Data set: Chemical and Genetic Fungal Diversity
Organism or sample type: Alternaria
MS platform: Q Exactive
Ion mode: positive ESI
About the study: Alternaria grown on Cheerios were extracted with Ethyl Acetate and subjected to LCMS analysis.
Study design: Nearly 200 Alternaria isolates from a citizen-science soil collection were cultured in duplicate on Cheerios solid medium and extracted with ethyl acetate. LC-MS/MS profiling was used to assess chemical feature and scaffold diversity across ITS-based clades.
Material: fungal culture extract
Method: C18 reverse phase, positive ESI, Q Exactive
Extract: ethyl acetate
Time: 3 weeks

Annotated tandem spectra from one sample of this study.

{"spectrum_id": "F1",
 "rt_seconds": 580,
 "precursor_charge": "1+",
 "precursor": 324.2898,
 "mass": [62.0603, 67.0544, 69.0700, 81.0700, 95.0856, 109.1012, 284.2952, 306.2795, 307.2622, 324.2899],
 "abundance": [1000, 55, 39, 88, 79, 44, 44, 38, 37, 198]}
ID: The ion is C20H38NO2+. Confidence 1.00.
Assigned peaks: 324.2899: precursor; 109.1012: C8H13+; 95.0856: C7H11+; 81.0700: C6H9+; 67.0544: C5H7+; 62.0603: C2H8NO+

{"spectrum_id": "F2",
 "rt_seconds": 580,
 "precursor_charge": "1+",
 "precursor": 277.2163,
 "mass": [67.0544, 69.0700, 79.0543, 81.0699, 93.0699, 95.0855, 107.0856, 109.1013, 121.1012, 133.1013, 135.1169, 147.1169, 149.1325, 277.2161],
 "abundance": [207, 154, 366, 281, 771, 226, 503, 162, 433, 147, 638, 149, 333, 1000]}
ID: The ion is C18H29O2+. Confidence 1.00.
Assigned peaks: 277.2161: precursor; 149.1325: C11H17+; 147.1169: C11H15+; 135.1169: C10H15+; 133.1013: C10H13+; 121.1012: C9H13+; 109.1013: C8H13+; 107.0856: C8H11+; 95.0855: C7H11+; 93.0699: C7H9+; 81.0699: C6H9+; 79.0543: C6H7+; 69.0700: C5H9+; 67.0544: C5H7+

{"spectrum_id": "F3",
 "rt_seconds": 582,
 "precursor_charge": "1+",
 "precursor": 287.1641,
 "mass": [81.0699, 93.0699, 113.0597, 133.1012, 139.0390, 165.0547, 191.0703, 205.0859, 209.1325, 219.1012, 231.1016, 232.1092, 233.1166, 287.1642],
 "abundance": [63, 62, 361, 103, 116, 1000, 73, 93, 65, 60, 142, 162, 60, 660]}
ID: The ion is C18H23O3+. Confidence 0.99.
Assigned peaks: 287.1642: precursor; 233.1166: C14H17O3+; 232.1092: C14H16O3+•; 231.1016: C14H15O3+; 219.1012: C13H15O3+; 209.1325: C16H17+; 205.0859: C12H13O3+; 191.0703: C11H11O3+; 165.0547: C9H9O3+; 139.0390: C7H7O3+; 133.1012: C10H13+; 113.0597: C6H9O2+; 93.0699: C7H9+; 81.0699: C6H9+

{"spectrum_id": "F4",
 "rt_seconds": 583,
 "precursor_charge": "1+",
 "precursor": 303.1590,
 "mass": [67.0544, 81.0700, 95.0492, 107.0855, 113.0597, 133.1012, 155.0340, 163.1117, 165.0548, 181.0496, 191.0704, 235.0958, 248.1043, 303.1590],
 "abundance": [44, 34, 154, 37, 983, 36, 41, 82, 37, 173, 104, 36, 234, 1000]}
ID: The ion is C18H23O4+. Confidence 0.98.
Assigned peaks: 303.1590: precursor; 248.1043: C14H16O4+•; 191.0704: C11H11O3+; 181.0496: C9H9O4+; 163.1117: C11H15O+; 155.0340: C7H7O4+; 113.0597: C6H9O2+; 95.0492: C6H7O+; 67.0544: C5H7+

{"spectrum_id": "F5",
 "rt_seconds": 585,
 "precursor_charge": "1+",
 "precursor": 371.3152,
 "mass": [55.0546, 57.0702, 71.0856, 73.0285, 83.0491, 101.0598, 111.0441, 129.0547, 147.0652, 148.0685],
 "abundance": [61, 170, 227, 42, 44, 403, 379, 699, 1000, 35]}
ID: Level 2: Di(2-ethylhexyl) adipate | C22H42O4 | [M+H]+ | CCCCC(CC)COC(=O)CCCCC(=O)OCC(CC)CCCC A positional isomer or stereoisomer could give the same spectrum.
Assigned peaks: 147.0652: C6H11O4+; 129.0547: C6H9O3+; 111.0441: C6H7O2+; 101.0598: C5H9O2+; 71.0856: C5H11+; 57.0702: C4H9+; 55.0546: C4H7+

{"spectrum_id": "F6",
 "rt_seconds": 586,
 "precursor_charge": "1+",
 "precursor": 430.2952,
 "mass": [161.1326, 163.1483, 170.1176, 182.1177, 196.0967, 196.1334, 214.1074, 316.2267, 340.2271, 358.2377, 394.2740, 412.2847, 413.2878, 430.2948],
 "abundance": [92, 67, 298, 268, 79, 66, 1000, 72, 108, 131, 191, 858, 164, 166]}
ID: C26H39NO4, [M+H]+, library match (level 2). SMILES CCC(C)c1c(O)c(C(=O)C2C3C(C)CC(C)CC3C=CC2C2(C)OC2C)c(O)n1C.
Assigned peaks: 430.2948: precursor; 412.2847: C26H38NO3+; 394.2740: C26H36NO2+; 358.2377: C22H32NO3+; 340.2271: C22H30NO2+; 316.2267: C20H30NO2+; 214.1074: C10H16NO4+; 196.1334: C11H18NO2+; 196.0967: C10H14NO3+; 182.1177: C10H16NO2+; 170.1176: C9H16NO2+; 163.1483: C12H19+; 161.1326: C12H17+

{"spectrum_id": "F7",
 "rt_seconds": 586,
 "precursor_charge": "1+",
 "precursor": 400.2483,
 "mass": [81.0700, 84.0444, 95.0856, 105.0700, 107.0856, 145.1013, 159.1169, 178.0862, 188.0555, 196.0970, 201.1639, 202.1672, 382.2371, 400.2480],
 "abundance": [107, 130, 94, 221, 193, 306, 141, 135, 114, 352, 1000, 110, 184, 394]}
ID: [M+H]+ of C24H33NO4. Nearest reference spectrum Altersetin, CC=CC=CC1C=CC2CC(C)CCC2C1(C)C(O)=C1C(=O)C(C(C)O)N=C1O; the fit is partial, so an isomer is as likely. The spectrum does not separate it from CC=CC=CC1C=CC2CC(C)CCC2C1(C)C(=O)c1c(O)[nH]c(C(C)O)c1O.
Assigned peaks: 400.2480: precursor; 382.2371: C24H32NO3+; 201.1639: C15H21+; 196.0970: C10H14NO3+; 178.0862: C10H12NO2+; 159.1169: C12H15+; 145.1013: C11H13+; 107.0856: C8H11+; 105.0700: C8H9+; 95.0856: C7H11+; 84.0444: C4H6NO+; 81.0700: C6H9+

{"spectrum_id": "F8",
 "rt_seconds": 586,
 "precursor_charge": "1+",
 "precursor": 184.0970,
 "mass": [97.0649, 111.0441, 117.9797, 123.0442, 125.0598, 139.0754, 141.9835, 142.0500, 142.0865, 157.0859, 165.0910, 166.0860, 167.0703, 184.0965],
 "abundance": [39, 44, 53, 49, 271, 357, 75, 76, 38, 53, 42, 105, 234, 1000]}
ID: The ion is C9H14NO3+. Confidence 0.99.
Assigned peaks: 184.0965: precursor; 167.0703: C9H11O3+; 166.0860: C9H12NO2+; 157.0859: C8H13O3+; 142.0865: C7H12NO2+; 142.0500: C6H8NO3+; 139.0754: C8H11O2+; 125.0598: C7H9O2+; 123.0442: C7H7O2+; 111.0441: C6H7O2+; 97.0649: C6H9O+
Possible structures for C9H13NO3 [M+H]+ (probability): 3-Aipta, CC(=O)C1=C(O)C(C(C)C)NC1=O: 0.10; something else: 0.90

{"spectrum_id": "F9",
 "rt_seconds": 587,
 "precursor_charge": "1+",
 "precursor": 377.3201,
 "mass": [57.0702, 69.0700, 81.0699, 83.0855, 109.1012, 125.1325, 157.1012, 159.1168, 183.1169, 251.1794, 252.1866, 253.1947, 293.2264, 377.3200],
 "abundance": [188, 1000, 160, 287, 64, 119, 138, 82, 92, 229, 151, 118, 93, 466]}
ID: The ion is C28H41+. Confidence 1.00.
Assigned peaks: 377.3200: precursor; 293.2264: C22H29+; 253.1947: C19H25+; 252.1866: C19H24+•; 251.1794: C19H23+; 183.1169: C14H15+; 159.1168: C12H15+; 157.1012: C12H13+; 125.1325: C9H17+; 109.1012: C8H13+; 83.0855: C6H11+; 81.0699: C6H9+; 69.0700: C5H9+; 57.0702: C4H9+

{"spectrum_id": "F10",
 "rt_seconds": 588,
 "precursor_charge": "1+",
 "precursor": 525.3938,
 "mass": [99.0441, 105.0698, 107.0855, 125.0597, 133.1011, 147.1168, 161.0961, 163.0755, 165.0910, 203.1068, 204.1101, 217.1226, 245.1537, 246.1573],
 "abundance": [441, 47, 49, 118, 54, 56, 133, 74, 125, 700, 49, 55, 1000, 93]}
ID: The ion is C34H53O4+. Confidence 0.95.
Assigned peaks: 245.1537: C16H21O2+; 217.1226: C14H17O2+; 203.1068: C13H15O2+; 165.0910: C10H13O2+; 163.0755: C10H11O2+; 161.0961: C11H13O+; 147.1168: C11H15+; 133.1011: C10H13+; 125.0597: C7H9O2+; 107.0855: C8H11+; 105.0698: C8H9+; 99.0441: C5H7O2+

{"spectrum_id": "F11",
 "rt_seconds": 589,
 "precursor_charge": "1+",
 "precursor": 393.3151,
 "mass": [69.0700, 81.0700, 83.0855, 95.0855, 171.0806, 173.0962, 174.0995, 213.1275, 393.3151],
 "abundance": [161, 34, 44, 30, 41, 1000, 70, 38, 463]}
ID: Likely formula C28H40O ([M+H]+, ion C28H41O+). Confidence 0.90.
Assigned peaks: 393.3151: precursor; 173.0962: C12H13O+; 171.0806: C12H11O+; 83.0855: C6H11+; 69.0700: C5H9+
Possible structures for C28H40O [M+H]+ (probability): ergosta-4,6,8,22-tetraen-3-one, CC(C)C(C)C=CC(C)C1CCC2C3=C(CCC21C)C1(C)CCC(=O)C=C1C=C3: 0.30; Cc1c2c(cc3c1CCC1(C)C3CCC1C(C)C=CC(C)C(C)C)CCC(=O)C2 (in silico): 0.03; something else: 0.67

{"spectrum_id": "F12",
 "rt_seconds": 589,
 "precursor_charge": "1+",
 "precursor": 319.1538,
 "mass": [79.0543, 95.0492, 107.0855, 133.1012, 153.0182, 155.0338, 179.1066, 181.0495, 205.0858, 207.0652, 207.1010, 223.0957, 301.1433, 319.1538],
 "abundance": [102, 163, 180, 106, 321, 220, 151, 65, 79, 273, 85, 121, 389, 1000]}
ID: Likely formula C18H22O5 ([M+H]+, ion C18H23O5+). Confidence 0.95.
Assigned peaks: 319.1538: precursor; 301.1433: C18H21O4+; 223.0957: C12H15O4+; 207.1010: C12H15O3+; 207.0652: C11H11O4+; 205.0858: C12H13O3+; 181.0495: C9H9O4+; 179.1066: C11H15O2+; 155.0338: C7H7O4+; 153.0182: C7H5O4+; 133.1012: C10H13+; 107.0855: C8H11+; 95.0492: C6H7O+; 79.0543: C6H7+

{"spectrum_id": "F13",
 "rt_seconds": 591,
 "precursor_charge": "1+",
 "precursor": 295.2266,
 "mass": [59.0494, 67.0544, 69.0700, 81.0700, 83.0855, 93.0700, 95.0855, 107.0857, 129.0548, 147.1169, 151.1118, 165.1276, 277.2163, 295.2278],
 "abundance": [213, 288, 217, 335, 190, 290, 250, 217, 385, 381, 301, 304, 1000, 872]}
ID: The ion is C18H31O3+. Confidence 1.00.
Assigned peaks: 295.2278: precursor; 277.2163: C18H29O2+; 165.1276: C11H17O+; 151.1118: C10H15O+; 147.1169: C11H15+; 129.0548: C6H9O3+; 107.0857: C8H11+; 95.0855: C7H11+; 93.0700: C7H9+; 83.0855: C6H11+; 81.0700: C6H9+; 69.0700: C5H9+; 67.0544: C5H7+; 59.0494: C3H7O+

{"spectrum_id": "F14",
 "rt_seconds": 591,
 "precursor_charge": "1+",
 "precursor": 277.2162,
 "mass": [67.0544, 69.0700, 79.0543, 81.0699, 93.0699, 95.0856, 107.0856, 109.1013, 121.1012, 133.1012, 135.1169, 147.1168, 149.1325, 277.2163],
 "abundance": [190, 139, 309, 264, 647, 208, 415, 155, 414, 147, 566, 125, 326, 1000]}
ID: The ion is C18H29O2+. Possibly formed in the source. Confidence 1.00.
Assigned peaks: 277.2163: precursor; 149.1325: C11H17+; 147.1168: C11H15+; 135.1169: C10H15+; 133.1012: C10H13+; 121.1012: C9H13+; 109.1013: C8H13+; 107.0856: C8H11+; 95.0856: C7H11+; 93.0699: C7H9+; 81.0699: C6H9+; 79.0543: C6H7+; 69.0700: C5H9+; 67.0544: C5H7+

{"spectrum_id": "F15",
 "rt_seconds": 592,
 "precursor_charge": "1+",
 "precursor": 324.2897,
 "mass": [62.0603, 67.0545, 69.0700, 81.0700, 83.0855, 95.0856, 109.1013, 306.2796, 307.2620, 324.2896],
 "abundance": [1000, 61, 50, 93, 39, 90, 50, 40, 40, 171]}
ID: The ion is C20H38NO2+. Confidence 1.00.
Assigned peaks: 324.2896: precursor; 306.2796: C20H36NO+; 109.1013: C8H13+; 95.0856: C7H11+; 81.0700: C6H9+; 69.0700: C5H9+; 67.0545: C5H7+; 62.0603: C2H8NO+

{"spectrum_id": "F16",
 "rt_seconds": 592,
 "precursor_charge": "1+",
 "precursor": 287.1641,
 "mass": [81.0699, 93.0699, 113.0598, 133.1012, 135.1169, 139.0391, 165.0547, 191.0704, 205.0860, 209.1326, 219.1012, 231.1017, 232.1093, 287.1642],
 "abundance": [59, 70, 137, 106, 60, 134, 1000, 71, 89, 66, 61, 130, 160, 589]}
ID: The ion is C18H23O3+. Confidence 0.99.
Assigned peaks: 287.1642: precursor; 232.1093: C14H16O3+•; 231.1017: C14H15O3+; 219.1012: C13H15O3+; 209.1326: C16H17+; 205.0860: C12H13O3+; 191.0704: C11H11O3+; 165.0547: C9H9O3+; 139.0391: C7H7O3+; 135.1169: C10H15+; 133.1012: C10H13+; 113.0598: C6H9O2+; 93.0699: C7H9+; 81.0699: C6H9+

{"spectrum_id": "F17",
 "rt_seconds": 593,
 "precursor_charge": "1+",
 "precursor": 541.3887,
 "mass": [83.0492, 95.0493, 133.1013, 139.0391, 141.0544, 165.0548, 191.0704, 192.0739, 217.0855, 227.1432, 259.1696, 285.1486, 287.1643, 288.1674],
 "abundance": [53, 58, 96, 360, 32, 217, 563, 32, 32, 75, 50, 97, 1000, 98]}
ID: Tentative composition C34H53O5+. Confidence 0.65.
Assigned peaks: 287.1643: C18H23O3+; 285.1486: C18H21O3+; 259.1696: C17H23O2+; 227.1432: C16H19O+; 191.0704: C11H11O3+; 165.0548: C9H9O3+; 139.0391: C7H7O3+; 133.1013: C10H13+; 95.0493: C6H7O+; 83.0492: C5H7O+

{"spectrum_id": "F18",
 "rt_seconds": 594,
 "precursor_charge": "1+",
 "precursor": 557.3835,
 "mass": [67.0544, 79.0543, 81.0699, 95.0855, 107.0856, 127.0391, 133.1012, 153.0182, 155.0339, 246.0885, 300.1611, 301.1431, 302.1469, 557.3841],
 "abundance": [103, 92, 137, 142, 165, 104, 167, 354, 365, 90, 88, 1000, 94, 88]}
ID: The ion is C34H53O6+. Confidence 0.98.
Assigned peaks: 557.3841: precursor; 301.1431: C18H21O4+; 155.0339: C7H7O4+; 153.0182: C7H5O4+; 133.1012: C10H13+; 127.0391: C6H7O3+; 107.0856: C8H11+; 95.0855: C7H11+; 81.0699: C6H9+; 79.0543: C6H7+; 67.0544: C5H7+

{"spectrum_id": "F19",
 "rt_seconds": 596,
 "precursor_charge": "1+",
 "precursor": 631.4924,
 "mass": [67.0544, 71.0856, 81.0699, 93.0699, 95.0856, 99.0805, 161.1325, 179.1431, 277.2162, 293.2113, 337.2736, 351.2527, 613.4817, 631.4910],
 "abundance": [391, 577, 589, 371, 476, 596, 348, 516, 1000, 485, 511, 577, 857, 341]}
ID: Likely formula C39H66O6 ([M+H]+, ion C39H67O6+). Likely class: Glycerolipids. Confidence 0.97.
Assigned peaks: 631.4910: precursor; 613.4817: C39H65O5+; 351.2527: C21H35O4+; 337.2736: C21H37O3+; 293.2113: C18H29O3+; 277.2162: C18H29O2+; 179.1431: C12H19O+; 161.1325: C12H17+; 99.0805: C6H11O+; 95.0856: C7H11+; 93.0699: C7H9+; 81.0699: C6H9+; 71.0856: C5H11+; 67.0544: C5H7+

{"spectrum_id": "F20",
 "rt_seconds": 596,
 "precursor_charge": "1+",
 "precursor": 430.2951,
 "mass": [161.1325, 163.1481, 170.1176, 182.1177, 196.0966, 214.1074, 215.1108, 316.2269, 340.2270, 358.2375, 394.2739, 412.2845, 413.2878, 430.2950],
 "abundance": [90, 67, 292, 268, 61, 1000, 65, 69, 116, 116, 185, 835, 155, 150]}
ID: [M+H]+ of C26H39NO4; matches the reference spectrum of CCC(C)c1c(O)c(C(=O)C2C3C(C)CC(C)CC3C=CC2C2(C)OC2C)c(O)n1C. Isomers are not excluded.
Assigned peaks: 430.2950: precursor; 412.2845: C26H38NO3+; 394.2739: C26H36NO2+; 358.2375: C22H32NO3+; 340.2270: C22H30NO2+; 316.2269: C20H30NO2+; 214.1074: C10H16NO4+; 196.0966: C10H14NO3+; 182.1177: C10H16NO2+; 170.1176: C9H16NO2+; 163.1481: C12H19+; 161.1325: C12H17+

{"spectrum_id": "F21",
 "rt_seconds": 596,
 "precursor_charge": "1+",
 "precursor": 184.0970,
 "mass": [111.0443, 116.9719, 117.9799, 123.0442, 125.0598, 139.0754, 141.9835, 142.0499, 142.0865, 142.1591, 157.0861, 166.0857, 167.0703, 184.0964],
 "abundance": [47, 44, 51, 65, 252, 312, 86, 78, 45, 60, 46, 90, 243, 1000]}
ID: The ion is C9H14NO3+. Confidence 0.99.
Assigned peaks: 184.0964: precursor; 167.0703: C9H11O3+; 166.0857: C9H12NO2+; 157.0861: C8H13O3+; 142.0865: C7H12NO2+; 142.0499: C6H8NO3+; 139.0754: C8H11O2+; 125.0598: C7H9O2+; 123.0442: C7H7O2+; 111.0443: C6H7O2+
Possible structures for C9H13NO3 [M+H]+ (probability): 3-Aipta, CC(=O)C1=C(O)C(C(C)C)NC1=O: 0.10; something else: 0.90

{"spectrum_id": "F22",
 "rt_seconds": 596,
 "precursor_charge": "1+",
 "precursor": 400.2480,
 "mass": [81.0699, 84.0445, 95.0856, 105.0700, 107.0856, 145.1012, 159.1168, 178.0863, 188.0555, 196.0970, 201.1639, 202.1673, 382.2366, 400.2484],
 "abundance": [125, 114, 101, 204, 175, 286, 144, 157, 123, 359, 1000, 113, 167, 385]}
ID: C24H33NO4, [M+H]+: Altersetin or an isomer (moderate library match). C(=CC=CC)C1C=CC2CC(C)CCC2C1(C)C(O)=C1C(=O)C(C(C)O)N=C1O The spectrum does not separate it from CC=CC=CC1C=CC2CC(C)CCC2C1(C)C(=O)c1c(O)[nH]c(C(C)O)c1O.
Assigned peaks: 400.2484: precursor; 382.2366: C24H32NO3+; 201.1639: C15H21+; 196.0970: C10H14NO3+; 178.0863: C10H12NO2+; 159.1168: C12H15+; 145.1012: C11H13+; 107.0856: C8H11+; 105.0700: C8H9+; 95.0856: C7H11+; 84.0445: C4H6NO+; 81.0699: C6H9+

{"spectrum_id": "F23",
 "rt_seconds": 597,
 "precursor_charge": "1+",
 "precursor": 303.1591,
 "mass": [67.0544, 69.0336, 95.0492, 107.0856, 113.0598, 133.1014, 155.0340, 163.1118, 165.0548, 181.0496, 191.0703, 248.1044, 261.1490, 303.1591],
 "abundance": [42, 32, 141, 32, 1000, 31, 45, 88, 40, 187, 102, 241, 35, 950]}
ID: The ion is C18H23O4+. Confidence 0.98.
Assigned peaks: 303.1591: precursor; 248.1044: C14H16O4+•; 191.0703: C11H11O3+; 181.0496: C9H9O4+; 165.0548: C9H9O3+; 163.1118: C11H15O+; 155.0340: C7H7O4+; 113.0598: C6H9O2+; 95.0492: C6H7O+; 67.0544: C5H7+

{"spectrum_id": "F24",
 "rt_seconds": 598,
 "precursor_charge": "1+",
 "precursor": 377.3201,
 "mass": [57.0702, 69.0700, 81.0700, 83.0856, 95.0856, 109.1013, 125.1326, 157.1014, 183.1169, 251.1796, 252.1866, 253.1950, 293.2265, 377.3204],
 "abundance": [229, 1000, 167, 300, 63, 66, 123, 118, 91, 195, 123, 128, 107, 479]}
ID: The ion is C28H41+. Confidence 1.00.
Assigned peaks: 377.3204: precursor; 293.2265: C22H29+; 253.1950: C19H25+; 252.1866: C19H24+•; 251.1796: C19H23+; 183.1169: C14H15+; 157.1014: C12H13+; 125.1326: C9H17+; 109.1013: C8H13+; 95.0856: C7H11+; 83.0856: C6H11+; 81.0700: C6H9+; 69.0700: C5H9+; 57.0702: C4H9+

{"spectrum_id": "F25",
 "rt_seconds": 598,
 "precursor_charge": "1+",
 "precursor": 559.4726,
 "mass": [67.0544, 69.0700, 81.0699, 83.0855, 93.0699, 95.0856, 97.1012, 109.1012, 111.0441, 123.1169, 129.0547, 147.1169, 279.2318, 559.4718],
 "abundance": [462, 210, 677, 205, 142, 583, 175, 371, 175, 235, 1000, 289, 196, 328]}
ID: Tentative composition C36H63O4+. Confidence 0.82.
Assigned peaks: 559.4718: precursor; 279.2318: C18H31O2+; 147.1169: C11H15+; 129.0547: C6H9O3+; 123.1169: C9H15+; 111.0441: C6H7O2+; 109.1012: C8H13+; 97.1012: C7H13+; 95.0856: C7H11+; 93.0699: C7H9+; 83.0855: C6H11+; 81.0699: C6H9+; 69.0700: C5H9+; 67.0544: C5H7+

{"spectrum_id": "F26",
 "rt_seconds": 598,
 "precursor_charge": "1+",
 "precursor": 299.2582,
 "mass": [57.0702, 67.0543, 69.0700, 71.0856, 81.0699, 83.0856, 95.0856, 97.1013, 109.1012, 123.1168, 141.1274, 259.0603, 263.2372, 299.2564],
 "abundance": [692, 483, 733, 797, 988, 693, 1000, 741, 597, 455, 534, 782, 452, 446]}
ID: The ion is C18H35O3+. Confidence 1.00.
Assigned peaks: 299.2564: precursor; 263.2372: C18H31O+; 141.1274: C9H17O+; 123.1168: C9H15+; 109.1012: C8H13+; 97.1013: C7H13+; 95.0856: C7H11+; 83.0856: C6H11+; 81.0699: C6H9+; 71.0856: C5H11+; 69.0700: C5H9+; 67.0543: C5H7+; 57.0702: C4H9+

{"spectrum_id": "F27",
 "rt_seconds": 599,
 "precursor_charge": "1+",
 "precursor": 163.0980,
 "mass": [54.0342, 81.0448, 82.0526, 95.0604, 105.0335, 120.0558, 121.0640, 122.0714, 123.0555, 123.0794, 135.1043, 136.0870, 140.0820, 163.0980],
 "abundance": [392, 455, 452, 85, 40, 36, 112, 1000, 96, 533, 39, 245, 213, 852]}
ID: The ion is C8H11N4+. Confidence 1.00.
Assigned peaks: 163.0980: precursor; 136.0870: C7H10N3+; 123.0794: C6H9N3+•; 122.0714: C6H8N3+; 121.0640: C6H7N3+•; 95.0604: C5H7N2+; 81.0448: C4H5N2+; 54.0342: C3H4N+

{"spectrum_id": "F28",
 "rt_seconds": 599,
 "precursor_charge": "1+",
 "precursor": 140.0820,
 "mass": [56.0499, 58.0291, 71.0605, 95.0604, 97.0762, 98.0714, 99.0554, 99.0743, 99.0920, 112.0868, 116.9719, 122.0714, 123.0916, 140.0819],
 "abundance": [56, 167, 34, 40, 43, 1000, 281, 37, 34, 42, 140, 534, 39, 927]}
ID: The ion is C6H10N3O+. Confidence 0.99.
Assigned peaks: 140.0819: precursor; 122.0714: C6H8N3+; 112.0868: C5H10N3+; 99.0554: C4H7N2O+; 98.0714: C4H8N3+; 97.0762: C5H9N2+; 95.0604: C5H7N2+; 58.0291: C2H4NO+; 56.0499: C3H6N+

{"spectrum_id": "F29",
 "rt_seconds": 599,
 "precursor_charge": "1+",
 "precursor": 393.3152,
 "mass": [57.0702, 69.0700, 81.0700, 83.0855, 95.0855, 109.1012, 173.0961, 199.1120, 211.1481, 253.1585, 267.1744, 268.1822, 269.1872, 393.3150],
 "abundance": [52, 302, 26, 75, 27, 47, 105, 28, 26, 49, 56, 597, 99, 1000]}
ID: The ion is C28H41O+. Confidence 0.95.
Assigned peaks: 393.3150: precursor; 268.1822: C19H24O+•; 267.1744: C19H23O+; 253.1585: C18H21O+; 211.1481: C16H19+; 199.1120: C14H15O+; 173.0961: C12H13O+; 109.1012: C8H13+; 95.0855: C7H11+; 83.0855: C6H11+; 81.0700: C6H9+; 69.0700: C5H9+; 57.0702: C4H9+

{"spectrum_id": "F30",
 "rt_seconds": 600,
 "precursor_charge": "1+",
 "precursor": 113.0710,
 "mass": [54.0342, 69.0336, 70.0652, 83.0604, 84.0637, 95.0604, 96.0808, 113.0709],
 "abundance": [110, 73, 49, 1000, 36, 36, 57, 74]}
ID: The ion is C5H9N2O+. Confidence 1.00.
Assigned peaks: 113.0709: precursor; 83.0604: C4H7N2+; 70.0652: C4H8N+; 69.0336: C4H5O+; 54.0342: C3H4N+

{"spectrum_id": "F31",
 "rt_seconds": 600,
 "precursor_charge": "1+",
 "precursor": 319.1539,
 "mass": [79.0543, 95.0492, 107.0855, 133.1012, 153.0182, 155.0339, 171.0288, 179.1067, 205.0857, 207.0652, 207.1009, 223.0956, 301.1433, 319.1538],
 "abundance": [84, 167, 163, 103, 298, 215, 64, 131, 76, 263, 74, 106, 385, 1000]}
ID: Likely formula C18H22O5 ([M+H]+, ion C18H23O5+). Confidence 0.95.
Assigned peaks: 319.1538: precursor; 301.1433: C18H21O4+; 207.1009: C12H15O3+; 207.0652: C11H11O4+; 205.0857: C12H13O3+; 179.1067: C11H15O2+; 171.0288: C7H7O5+; 155.0339: C7H7O4+; 153.0182: C7H5O4+; 133.1012: C10H13+; 107.0855: C8H11+; 95.0492: C6H7O+; 79.0543: C6H7+

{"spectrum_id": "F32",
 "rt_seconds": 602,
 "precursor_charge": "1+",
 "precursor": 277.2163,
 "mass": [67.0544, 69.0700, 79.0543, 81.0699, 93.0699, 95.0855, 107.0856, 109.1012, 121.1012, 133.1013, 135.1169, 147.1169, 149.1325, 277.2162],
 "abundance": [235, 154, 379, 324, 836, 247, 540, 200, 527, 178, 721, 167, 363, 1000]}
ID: The ion is C18H29O2+. Confidence 1.00.
Assigned peaks: 277.2162: precursor; 149.1325: C11H17+; 147.1169: C11H15+; 135.1169: C10H15+; 133.1013: C10H13+; 121.1012: C9H13+; 109.1012: C8H13+; 107.0856: C8H11+; 95.0855: C7H11+; 93.0699: C7H9+; 81.0699: C6H9+; 79.0543: C6H7+; 69.0700: C5H9+; 67.0544: C5H7+

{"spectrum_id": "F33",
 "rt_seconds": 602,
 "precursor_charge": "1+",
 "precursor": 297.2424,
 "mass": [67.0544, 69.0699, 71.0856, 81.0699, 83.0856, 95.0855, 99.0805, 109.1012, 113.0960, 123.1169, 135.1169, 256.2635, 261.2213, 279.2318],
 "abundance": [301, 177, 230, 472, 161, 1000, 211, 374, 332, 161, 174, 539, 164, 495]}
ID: The ion is C18H33O3+. Confidence 1.00.
Assigned peaks: 279.2318: C18H31O2+; 261.2213: C18H29O+; 135.1169: C10H15+; 123.1169: C9H15+; 113.0960: C7H13O+; 109.1012: C8H13+; 99.0805: C6H11O+; 95.0855: C7H11+; 83.0856: C6H11+; 81.0699: C6H9+; 71.0856: C5H11+; 69.0699: C5H9+; 67.0544: C5H7+
